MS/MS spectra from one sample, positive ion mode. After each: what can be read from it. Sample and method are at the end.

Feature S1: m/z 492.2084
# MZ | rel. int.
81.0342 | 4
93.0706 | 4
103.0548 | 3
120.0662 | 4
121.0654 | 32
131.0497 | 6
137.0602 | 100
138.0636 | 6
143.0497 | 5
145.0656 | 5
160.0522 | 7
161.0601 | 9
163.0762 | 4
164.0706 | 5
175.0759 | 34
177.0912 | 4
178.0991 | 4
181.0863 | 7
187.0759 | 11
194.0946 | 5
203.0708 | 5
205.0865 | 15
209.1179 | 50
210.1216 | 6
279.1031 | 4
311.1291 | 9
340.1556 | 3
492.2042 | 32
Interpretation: Not annotated. tR 11.1 min.

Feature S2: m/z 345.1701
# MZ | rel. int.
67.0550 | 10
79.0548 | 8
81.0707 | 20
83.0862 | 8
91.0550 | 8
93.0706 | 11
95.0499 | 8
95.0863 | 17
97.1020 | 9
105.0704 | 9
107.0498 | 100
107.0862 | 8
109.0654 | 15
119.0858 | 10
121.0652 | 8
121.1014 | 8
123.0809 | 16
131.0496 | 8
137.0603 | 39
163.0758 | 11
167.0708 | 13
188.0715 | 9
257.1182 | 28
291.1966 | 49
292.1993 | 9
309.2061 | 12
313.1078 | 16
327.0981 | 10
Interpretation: Ion C20H25O5+, likely [M+H]+ of C20H24O5; structure open. Confidence 0.93. tR 11.5 min.
Peaks:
  m/z 67.0550 C5H7+
  m/z 79.0548 C6H7+
  m/z 81.0707 C6H9+
  m/z 83.0862 C6H11+
  m/z 91.0550 C7H7+
  m/z 93.0706 C7H9+
  m/z 95.0499 C6H7O+
  m/z 95.0863 C7H11+
  m/z 97.1020 C7H13+
  m/z 105.0704 C8H9+
  m/z 107.0498 C7H7O+
  m/z 107.0862 C8H11+
  m/z 109.0654 C7H9O+
  m/z 119.0858 C9H11+
  m/z 121.0652 C8H9O+
  m/z 121.1014 C9H13+
  m/z 123.0809 C8H11O+
  m/z 131.0496 C9H7O+
  m/z 137.0603 C8H9O2+
  m/z 163.0758 C10H11O2+
  m/z 167.0708 C9H11O3+
  m/z 257.1182 C16H17O3+

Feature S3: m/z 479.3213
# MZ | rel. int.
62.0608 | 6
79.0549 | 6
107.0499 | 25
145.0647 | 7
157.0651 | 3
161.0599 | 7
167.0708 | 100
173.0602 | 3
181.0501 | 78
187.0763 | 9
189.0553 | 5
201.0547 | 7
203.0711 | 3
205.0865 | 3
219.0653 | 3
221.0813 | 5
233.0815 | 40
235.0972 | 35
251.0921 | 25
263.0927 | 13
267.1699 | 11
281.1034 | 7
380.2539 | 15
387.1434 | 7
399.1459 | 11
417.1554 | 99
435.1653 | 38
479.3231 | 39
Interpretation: Ion C23H44N4NaO5+, likely [M+Na]+ of C23H44N4O5; structure open. Another ion of the same compound would help confirm this. Confidence 0.92. tR 11.4 min.
Peaks:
  m/z 62.0608 C2H8NO+
  m/z 79.0549 C6H7+
  m/z 107.0499 C7H7O+
  m/z 145.0647 C10H9O+
  m/z 161.0599 C10H9O2+
  m/z 167.0708 C9H11O3+
  m/z 187.0763 C12H11O2+
  m/z 189.0553 C11H9O3+
  m/z 267.1699 C12H24N2NaO3+
  m/z 380.2539 C18H35N3NaO4+
  m/z 479.3231 C23H44N4NaO5+ (precursor)

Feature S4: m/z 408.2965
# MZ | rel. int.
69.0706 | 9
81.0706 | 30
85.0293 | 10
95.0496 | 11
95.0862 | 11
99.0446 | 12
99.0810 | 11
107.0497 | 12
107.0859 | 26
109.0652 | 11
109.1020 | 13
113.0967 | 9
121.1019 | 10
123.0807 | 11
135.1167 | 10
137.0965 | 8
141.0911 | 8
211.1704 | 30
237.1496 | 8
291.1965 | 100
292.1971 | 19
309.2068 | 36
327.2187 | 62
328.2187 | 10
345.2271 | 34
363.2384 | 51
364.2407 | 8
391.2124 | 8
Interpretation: Ion C20H42NO7+, likely [M+NH4]+ of C20H38O7; structure open. Confidence 0.92. tR 10.8 min.
Peaks:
  m/z 69.0706 C5H9+
  m/z 81.0706 C6H9+
  m/z 85.0293 C4H5O2+
  m/z 95.0496 C6H7O+
  m/z 95.0862 C7H11+
  m/z 99.0446 C5H7O2+
  m/z 99.0810 C6H11O+
  m/z 107.0497 C7H7O+
  m/z 107.0859 C8H11+
  m/z 109.0652 C7H9O+
  m/z 109.1020 C8H13+
  m/z 113.0967 C7H13O+
  m/z 121.1019 C9H13+
  m/z 123.0807 C8H11O+
  m/z 135.1167 C10H15+
  m/z 137.0965 C9H13O+
  m/z 141.0911 C8H13O2+
  m/z 211.1704 C13H23O2+
  m/z 291.1965 C18H27O3+
  m/z 309.2068 C18H29O4+
  m/z 327.2187 C18H31O5+

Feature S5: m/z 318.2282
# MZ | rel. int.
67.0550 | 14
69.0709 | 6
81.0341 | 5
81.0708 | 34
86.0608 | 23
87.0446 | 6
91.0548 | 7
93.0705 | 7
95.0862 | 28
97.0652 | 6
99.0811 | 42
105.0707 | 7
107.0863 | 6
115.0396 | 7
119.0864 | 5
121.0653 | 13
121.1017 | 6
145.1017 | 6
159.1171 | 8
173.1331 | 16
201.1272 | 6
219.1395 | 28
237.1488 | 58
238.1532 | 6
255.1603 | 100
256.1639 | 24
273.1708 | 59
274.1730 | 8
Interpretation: The ion is C16H32NO5+. Confidence 0.97. tR 11.2 min.
Peaks:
  m/z 67.0550 C5H7+
  m/z 69.0709 C5H9+
  m/z 81.0341 C5H5O+
  m/z 81.0708 C6H9+
  m/z 87.0446 C4H7O2+
  m/z 91.0548 C7H7+
  m/z 93.0705 C7H9+
  m/z 95.0862 C7H11+
  m/z 97.0652 C6H9O+
  m/z 99.0811 C6H11O+
  m/z 105.0707 C8H9+
  m/z 107.0863 C8H11+
  m/z 115.0396 C5H7O3+
  m/z 119.0864 C9H11+
  m/z 121.0653 C8H9O+
  m/z 121.1017 C9H13+
  m/z 145.1017 C11H13+
  m/z 159.1171 C12H15+
  m/z 173.1331 C13H17+
  m/z 219.1395 C14H19O2+
  m/z 255.1603 C14H23O4+
  m/z 273.1708 C14H25O5+

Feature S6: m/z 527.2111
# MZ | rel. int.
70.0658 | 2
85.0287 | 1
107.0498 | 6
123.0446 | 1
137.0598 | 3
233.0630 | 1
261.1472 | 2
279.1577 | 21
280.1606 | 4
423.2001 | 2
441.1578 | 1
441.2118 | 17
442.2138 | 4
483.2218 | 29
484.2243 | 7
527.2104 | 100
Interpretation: Ion C23H36NaO12+, likely [M+Na]+ of C23H36O12; structure open. Confidence 0.96. tR 11.2 min.
Peaks:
  m/z 107.0498 C7H7O+
  m/z 137.0598 C8H9O2+
  m/z 261.1472 C14H22NaO3+
  m/z 279.1577 C14H24NaO4+
  m/z 423.2001 C20H32NaO8+
  m/z 441.2118 C20H34NaO9+
  m/z 483.2218 C22H36NaO10+
  m/z 527.2104 C23H36NaO12+ (precursor)

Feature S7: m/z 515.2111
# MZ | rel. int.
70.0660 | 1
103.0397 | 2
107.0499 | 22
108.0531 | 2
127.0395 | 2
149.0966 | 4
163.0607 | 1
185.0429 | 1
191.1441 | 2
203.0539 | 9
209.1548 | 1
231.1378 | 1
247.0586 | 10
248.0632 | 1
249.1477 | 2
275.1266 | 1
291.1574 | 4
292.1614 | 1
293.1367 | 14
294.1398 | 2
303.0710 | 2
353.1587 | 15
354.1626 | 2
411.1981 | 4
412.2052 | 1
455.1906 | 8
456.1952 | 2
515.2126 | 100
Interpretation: Ion C22H36NaO12+, likely [M+Na]+ of C22H36O12; structure open. Confidence 0.99. tR 11.8 min.
Peaks:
  m/z 103.0397 C4H7O3+
  m/z 107.0499 C7H7O+
  m/z 127.0395 C6H7O3+
  m/z 149.0966 C10H13O+
  m/z 191.1441 C13H19O+
  m/z 203.0539 C6H12NaO6+
  m/z 247.0586 C11H12NaO5+
  m/z 249.1477 C13H22NaO3+
  m/z 291.1574 C15H24NaO4+
  m/z 293.1367 C14H22NaO5+
  m/z 303.0710 C10H16NaO9+
  m/z 353.1587 C16H26NaO7+
  m/z 455.1906 C20H32NaO10+
  m/z 515.2126 C22H36NaO12+ (precursor)

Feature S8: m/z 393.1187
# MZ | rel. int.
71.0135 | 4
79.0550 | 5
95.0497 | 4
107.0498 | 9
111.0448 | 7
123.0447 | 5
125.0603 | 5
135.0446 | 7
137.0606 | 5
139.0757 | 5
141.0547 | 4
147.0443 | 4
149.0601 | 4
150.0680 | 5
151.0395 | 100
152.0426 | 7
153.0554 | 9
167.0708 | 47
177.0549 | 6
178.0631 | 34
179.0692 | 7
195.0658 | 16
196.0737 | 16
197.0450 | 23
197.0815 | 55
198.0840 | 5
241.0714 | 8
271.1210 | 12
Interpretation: Ion C19H21O9+, likely [M+H]+ of C19H20O9; structure open. Confidence 0.74. tR 11.0 min.
Peaks:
  m/z 71.0135 C3H3O2+
  m/z 79.0550 C6H7+
  m/z 95.0497 C6H7O+
  m/z 107.0498 C7H7O+
  m/z 111.0448 C6H7O2+
  m/z 123.0447 C7H7O2+
  m/z 125.0603 C7H9O2+
  m/z 135.0446 C8H7O2+
  m/z 137.0606 C8H9O2+
  m/z 139.0757 C8H11O2+
  m/z 149.0601 C9H9O2+
  m/z 151.0395 C8H7O3+
  m/z 153.0554 C8H9O3+
  m/z 167.0708 C9H11O3+
  m/z 177.0549 C10H9O3+
  m/z 178.0631 C10H10O3+•
  m/z 195.0658 C10H11O4+
  m/z 196.0737 C10H12O4+•
  m/z 197.0450 C9H9O5+
  m/z 197.0815 C10H13O4+
  m/z 241.0714 C11H13O6+
Ranked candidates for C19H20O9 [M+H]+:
  COc1cc(C(=O)C(CO)Oc2c(OC)cc(C(=O)O)cc2OC)ccc1O (in silico): 18%
  something else: 82%

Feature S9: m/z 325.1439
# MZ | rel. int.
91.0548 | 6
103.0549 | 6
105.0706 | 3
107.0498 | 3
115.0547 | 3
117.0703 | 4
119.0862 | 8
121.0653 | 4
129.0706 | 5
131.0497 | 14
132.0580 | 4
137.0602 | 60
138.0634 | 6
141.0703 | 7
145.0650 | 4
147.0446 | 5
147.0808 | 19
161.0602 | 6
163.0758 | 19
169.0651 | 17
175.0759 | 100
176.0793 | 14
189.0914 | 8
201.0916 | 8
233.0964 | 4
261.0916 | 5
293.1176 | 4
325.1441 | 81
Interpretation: The ion is C20H21O4+. Confidence 0.99. tR 11.4 min.
Peaks:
  m/z 91.0548 C7H7+
  m/z 103.0549 C8H7+
  m/z 117.0703 C9H9+
  m/z 119.0862 C9H11+
  m/z 129.0706 C10H9+
  m/z 131.0497 C9H7O+
  m/z 137.0602 C8H9O2+
  m/z 141.0703 C11H9+
  m/z 147.0446 C9H7O2+
  m/z 147.0808 C10H11O+
  m/z 161.0602 C10H9O2+
  m/z 163.0758 C10H11O2+
  m/z 169.0651 C12H9O+
  m/z 175.0759 C11H11O2+
  m/z 189.0914 C12H13O2+
  m/z 201.0916 C13H13O2+
  m/z 261.0916 C18H13O2+
  m/z 325.1441 C20H21O4+ (precursor)
Ranked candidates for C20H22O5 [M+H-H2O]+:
  COc1cc(C=CCOCC=Cc2ccc(O)c(OC)c2)ccc1O: 10%
  COc1cc(C2CCc3cc(C=CCO)cc(OC)c3O2)ccc1O: 5%
  something else: 85%

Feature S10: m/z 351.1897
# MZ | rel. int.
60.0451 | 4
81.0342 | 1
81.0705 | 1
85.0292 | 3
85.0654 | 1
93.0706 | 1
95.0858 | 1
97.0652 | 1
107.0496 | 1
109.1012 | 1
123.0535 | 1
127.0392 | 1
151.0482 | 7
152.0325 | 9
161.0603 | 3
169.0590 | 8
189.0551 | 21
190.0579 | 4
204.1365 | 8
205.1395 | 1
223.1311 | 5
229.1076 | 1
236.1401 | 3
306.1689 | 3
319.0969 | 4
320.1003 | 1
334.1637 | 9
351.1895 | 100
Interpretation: Ion C16H28N2NaO5+, likely [M+Na]+ of C16H28N2O5; structure open. Confidence 0.96. tR 11.1 min.
Peaks:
  m/z 60.0451 C2H6NO+
  m/z 81.0342 C5H5O+
  m/z 81.0705 C6H9+
  m/z 85.0292 C4H5O2+
  m/z 85.0654 C5H9O+
  m/z 93.0706 C7H9+
  m/z 95.0858 C7H11+
  m/z 97.0652 C6H9O+
  m/z 107.0496 C7H7O+
  m/z 109.1012 C8H13+
  m/z 123.0535 C4H8N2NaO+
  m/z 127.0392 C6H7O3+
  m/z 151.0482 C5H8N2NaO2+
  m/z 152.0325 C5H7NNaO3+
  m/z 161.0603 C10H9O2+
  m/z 169.0590 C5H10N2NaO3+
  m/z 189.0551 C11H9O3+
  m/z 204.1365 C11H19NNaO+
  m/z 229.1076 C11H17O5+
  m/z 306.1689 C15H25NNaO4+
  m/z 334.1637 C16H25NNaO5+
  m/z 351.1895 C16H28N2NaO5+ (precursor)

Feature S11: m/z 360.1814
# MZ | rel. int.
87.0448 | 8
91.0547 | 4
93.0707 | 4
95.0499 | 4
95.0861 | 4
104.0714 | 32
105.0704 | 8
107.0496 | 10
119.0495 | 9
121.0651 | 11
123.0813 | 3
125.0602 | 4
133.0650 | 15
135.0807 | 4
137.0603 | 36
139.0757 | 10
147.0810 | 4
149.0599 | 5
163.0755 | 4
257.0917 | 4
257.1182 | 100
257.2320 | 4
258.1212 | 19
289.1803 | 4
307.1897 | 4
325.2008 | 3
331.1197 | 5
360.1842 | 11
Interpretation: The ion is C20H26NO5+. Confidence 0.94. tR 11.7 min.
Peaks:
  m/z 87.0448 C4H7O2+
  m/z 91.0547 C7H7+
  m/z 93.0707 C7H9+
  m/z 95.0861 C7H11+
  m/z 104.0714 C4H10NO2+
  m/z 105.0704 C8H9+
  m/z 107.0496 C7H7O+
  m/z 119.0495 C8H7O+
  m/z 121.0651 C8H9O+
  m/z 133.0650 C9H9O+
  m/z 137.0603 C8H9O2+
  m/z 139.0757 C8H11O2+
  m/z 147.0810 C10H11O+
  m/z 149.0599 C9H9O2+
  m/z 163.0755 C10H11O2+
  m/z 257.1182 C16H17O3+
  m/z 360.1842 C20H26NO5+ (precursor)

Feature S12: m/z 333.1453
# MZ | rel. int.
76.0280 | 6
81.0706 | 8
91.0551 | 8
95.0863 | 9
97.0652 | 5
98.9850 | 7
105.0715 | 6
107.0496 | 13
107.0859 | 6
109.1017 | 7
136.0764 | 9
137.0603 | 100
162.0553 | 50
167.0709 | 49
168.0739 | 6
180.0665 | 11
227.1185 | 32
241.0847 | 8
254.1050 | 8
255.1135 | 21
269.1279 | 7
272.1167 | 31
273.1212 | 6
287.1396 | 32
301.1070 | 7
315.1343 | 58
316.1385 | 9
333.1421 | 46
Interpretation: The ion is C17H21N2O5+. Confidence 0.91. tR 11.2 min.
Peaks:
  m/z 81.0706 C6H9+
  m/z 91.0551 C7H7+
  m/z 95.0863 C7H11+
  m/z 97.0652 C6H9O+
  m/z 105.0715 C8H9+
  m/z 107.0496 C7H7O+
  m/z 107.0859 C8H11+
  m/z 109.1017 C8H13+
  m/z 136.0764 C8H10NO+
  m/z 137.0603 C8H9O2+
  m/z 162.0553 C9H8NO2+
  m/z 167.0709 C9H11O3+
  m/z 180.0665 C9H10NO3+
  m/z 227.1185 C14H15N2O+
  m/z 255.1135 C15H15N2O2+
  m/z 272.1167 C15H16N2O3+•
  m/z 287.1396 C16H19N2O3+

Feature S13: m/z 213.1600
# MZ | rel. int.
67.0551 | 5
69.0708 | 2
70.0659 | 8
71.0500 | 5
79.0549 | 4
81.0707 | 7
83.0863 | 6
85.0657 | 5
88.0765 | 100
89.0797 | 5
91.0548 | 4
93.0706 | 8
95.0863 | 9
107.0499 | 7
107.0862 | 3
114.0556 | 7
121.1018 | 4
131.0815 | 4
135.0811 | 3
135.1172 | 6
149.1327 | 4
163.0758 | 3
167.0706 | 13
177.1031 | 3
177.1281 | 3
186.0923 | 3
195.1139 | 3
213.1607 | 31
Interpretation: Ion C11H21N2O2+, likely [M+H]+ of C11H20N2O2; structure open. Confidence 0.99. tR 11.0 min.
Peaks:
  m/z 67.0551 C5H7+
  m/z 70.0659 C4H8N+
  m/z 71.0500 C4H7O+
  m/z 79.0549 C6H7+
  m/z 81.0707 C6H9+
  m/z 83.0863 C6H11+
  m/z 85.0657 C5H9O+
  m/z 88.0765 C4H10NO+
  m/z 93.0706 C7H9+
  m/z 95.0863 C7H11+
  m/z 107.0499 C7H7O+
  m/z 114.0556 C5H8NO2+
  m/z 131.0815 C5H11N2O2+
  m/z 135.1172 C10H15+
  m/z 213.1607 C11H21N2O2+ (precursor)
Ranked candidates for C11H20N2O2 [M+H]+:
  N-cyclohexylmorpholine-4-carboxamide, O=C(NC1CCCCC1)N1CCOCC1: 15%
  something else: 85%

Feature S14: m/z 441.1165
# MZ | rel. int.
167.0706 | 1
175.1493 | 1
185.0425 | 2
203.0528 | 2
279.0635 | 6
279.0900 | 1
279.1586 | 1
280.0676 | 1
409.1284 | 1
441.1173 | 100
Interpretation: Ion C21H22NaO9+, likely [M+Na]+ of C21H22O9; structure open. Confidence 0.98. tR 11.2 min.
Peaks:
  m/z 167.0706 C9H11O3+
  m/z 175.1493 C13H19+
  m/z 185.0425 C6H10NaO5+
  m/z 203.0528 C6H12NaO6+
  m/z 279.0635 C15H12NaO4+
  m/z 441.1173 C21H22NaO9+ (precursor)
Ranked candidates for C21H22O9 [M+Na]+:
  Liquiritin, O=C1CC(c2ccc(OC3OC(CO)C(O)C(O)C3O)cc2)Oc2cc(O)ccc21: 19%
  O=C(OC1OC(CO)C(O)C(O)C1O)c1c(O)cc(O)cc1C=Cc1ccccc1: 4%
  something else: 77%

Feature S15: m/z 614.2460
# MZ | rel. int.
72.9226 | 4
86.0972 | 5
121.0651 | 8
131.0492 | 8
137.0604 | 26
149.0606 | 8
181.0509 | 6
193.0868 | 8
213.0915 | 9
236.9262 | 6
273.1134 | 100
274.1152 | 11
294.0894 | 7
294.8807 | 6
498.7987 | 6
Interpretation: Ion C28H40NO14+, likely [M+NH4]+ of C28H36O14; structure open. Confidence 0.97. tR 11.8 min.
Peaks:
  m/z 121.0651 C8H9O+
  m/z 131.0492 C9H7O+
  m/z 137.0604 C8H9O2+
  m/z 149.0606 C9H9O2+
  m/z 181.0509 C9H9O4+
  m/z 193.0868 C11H13O3+
  m/z 213.0915 C14H13O2+
  m/z 273.1134 C16H17O4+

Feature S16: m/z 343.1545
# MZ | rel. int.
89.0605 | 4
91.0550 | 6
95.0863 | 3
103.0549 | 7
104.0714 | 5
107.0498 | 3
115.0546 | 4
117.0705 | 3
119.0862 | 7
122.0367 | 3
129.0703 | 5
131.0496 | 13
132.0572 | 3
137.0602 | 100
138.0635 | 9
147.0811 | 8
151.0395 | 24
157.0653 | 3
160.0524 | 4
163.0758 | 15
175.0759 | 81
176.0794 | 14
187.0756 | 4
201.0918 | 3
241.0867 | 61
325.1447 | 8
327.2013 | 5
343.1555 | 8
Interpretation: The ion is C20H23O5+. Confidence 1.00. tR 11.4 min.
Peaks:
  m/z 91.0550 C7H7+
  m/z 103.0549 C8H7+
  m/z 119.0862 C9H11+
  m/z 129.0703 C10H9+
  m/z 131.0496 C9H7O+
  m/z 137.0602 C8H9O2+
  m/z 147.0811 C10H11O+
  m/z 151.0395 C8H7O3+
  m/z 163.0758 C10H11O2+
  m/z 175.0759 C11H11O2+
  m/z 241.0867 C15H13O3+
  m/z 325.1447 C20H21O4+
  m/z 343.1555 C20H23O5+ (precursor)

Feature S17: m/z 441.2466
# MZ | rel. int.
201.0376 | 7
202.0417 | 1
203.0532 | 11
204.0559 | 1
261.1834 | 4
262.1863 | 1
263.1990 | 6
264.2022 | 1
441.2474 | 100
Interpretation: Ion C21H38NaO8+, likely [M+Na]+ of C21H38O8; structure open. Confidence 0.98. tR 11.5 min.
Peaks:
  m/z 201.0376 C6H10NaO6+
  m/z 203.0532 C6H12NaO6+
  m/z 261.1834 C15H26NaO2+
  m/z 263.1990 C15H28NaO2+
  m/z 441.2474 C21H38NaO8+ (precursor)

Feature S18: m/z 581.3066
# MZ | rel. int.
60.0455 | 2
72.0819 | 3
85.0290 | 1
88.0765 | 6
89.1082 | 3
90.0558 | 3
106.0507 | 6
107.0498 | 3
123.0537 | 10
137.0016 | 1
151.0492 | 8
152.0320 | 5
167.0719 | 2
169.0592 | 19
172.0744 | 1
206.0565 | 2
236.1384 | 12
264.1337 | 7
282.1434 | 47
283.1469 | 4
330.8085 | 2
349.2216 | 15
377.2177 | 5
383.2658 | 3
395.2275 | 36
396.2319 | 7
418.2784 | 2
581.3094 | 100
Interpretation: Ion C28H42N6NaO6+, likely [M+Na]+ of C28H42N6O6; structure open. Another ion of the same compound would help confirm this. Confidence 0.92. tR 11.7 min.
Peaks:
  m/z 60.0455 C2H6NO+
  m/z 72.0819 C4H10N+
  m/z 88.0765 C4H10NO+
  m/z 89.1082 C4H13N2+
  m/z 90.0558 C3H8NO2+
  m/z 106.0507 C3H8NO3+
  m/z 107.0498 C7H7O+
  m/z 123.0537 C4H8N2NaO+
  m/z 151.0492 C5H8N2NaO2+
  m/z 169.0592 C5H10N2NaO3+
  m/z 206.0565 C9H8N3O3+
  m/z 236.1384 C10H19N3NaO2+
  m/z 264.1337 C11H19N3NaO3+
  m/z 282.1434 C11H21N3NaO4+
  m/z 349.2216 C13H29N6O5+
  m/z 377.2177 C17H30N4NaO4+
  m/z 383.2658 C17H36N4NaO4+
  m/z 581.3094 C28H42N6NaO6+ (precursor)

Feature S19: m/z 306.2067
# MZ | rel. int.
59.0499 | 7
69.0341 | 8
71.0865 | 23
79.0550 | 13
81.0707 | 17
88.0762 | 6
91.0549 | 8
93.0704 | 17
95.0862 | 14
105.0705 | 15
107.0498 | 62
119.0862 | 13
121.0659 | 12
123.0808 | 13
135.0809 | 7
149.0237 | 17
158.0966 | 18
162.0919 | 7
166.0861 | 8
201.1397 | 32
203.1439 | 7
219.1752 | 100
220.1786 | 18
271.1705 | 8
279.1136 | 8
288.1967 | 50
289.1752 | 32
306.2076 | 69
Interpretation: The ion is C18H28NO3+. Confidence 1.00. tR 11.6 min.
Peaks:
  m/z 59.0499 C3H7O+
  m/z 69.0341 C4H5O+
  m/z 71.0865 C5H11+
  m/z 79.0550 C6H7+
  m/z 81.0707 C6H9+
  m/z 91.0549 C7H7+
  m/z 93.0704 C7H9+
  m/z 95.0862 C7H11+
  m/z 105.0705 C8H9+
  m/z 107.0498 C7H7O+
  m/z 119.0862 C9H11+
  m/z 121.0659 C8H9O+
  m/z 123.0808 C8H11O+
  m/z 135.0809 C9H11O+
  m/z 149.0237 C8H5O3+
  m/z 158.0966 C11H12N+
  m/z 162.0919 C10H12NO+
  m/z 219.1752 C15H23O+
  m/z 271.1705 C18H23O2+
  m/z 288.1967 C18H26NO2+
  m/z 306.2076 C18H28NO3+ (precursor)

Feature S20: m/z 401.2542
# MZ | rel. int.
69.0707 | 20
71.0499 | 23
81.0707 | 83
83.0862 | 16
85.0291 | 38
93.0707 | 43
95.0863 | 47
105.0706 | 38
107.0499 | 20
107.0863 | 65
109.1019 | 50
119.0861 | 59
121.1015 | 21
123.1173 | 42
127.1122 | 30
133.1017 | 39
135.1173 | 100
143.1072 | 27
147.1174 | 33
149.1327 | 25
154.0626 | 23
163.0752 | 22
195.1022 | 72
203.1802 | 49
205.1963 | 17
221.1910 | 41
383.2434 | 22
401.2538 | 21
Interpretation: Ion C21H37O7+, likely [M+H]+ of C21H36O7; structure open. Confidence 0.74. tR 11.5 min.
Peaks:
  m/z 69.0707 C5H9+
  m/z 71.0499 C4H7O+
  m/z 81.0707 C6H9+
  m/z 83.0862 C6H11+
  m/z 85.0291 C4H5O2+
  m/z 93.0707 C7H9+
  m/z 95.0863 C7H11+
  m/z 105.0706 C8H9+
  m/z 107.0499 C7H7O+
  m/z 107.0863 C8H11+
  m/z 109.1019 C8H13+
  m/z 119.0861 C9H11+
  m/z 121.1015 C9H13+
  m/z 123.1173 C9H15+
  m/z 127.1122 C8H15O+
  m/z 133.1017 C10H13+
  m/z 135.1173 C10H15+
  m/z 143.1072 C8H15O2+
  m/z 147.1174 C11H15+
  m/z 149.1327 C11H17+
  m/z 154.0626 C8H10O3+•
  m/z 195.1022 C11H15O3+
  m/z 203.1802 C15H23+
  m/z 205.1963 C15H25+
  m/z 221.1910 C15H25O+
  m/z 401.2538 C21H37O7+ (precursor)

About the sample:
Source: Cyrtopodium glutiniferum
Acquired on: Q Exactive Plus
Preparation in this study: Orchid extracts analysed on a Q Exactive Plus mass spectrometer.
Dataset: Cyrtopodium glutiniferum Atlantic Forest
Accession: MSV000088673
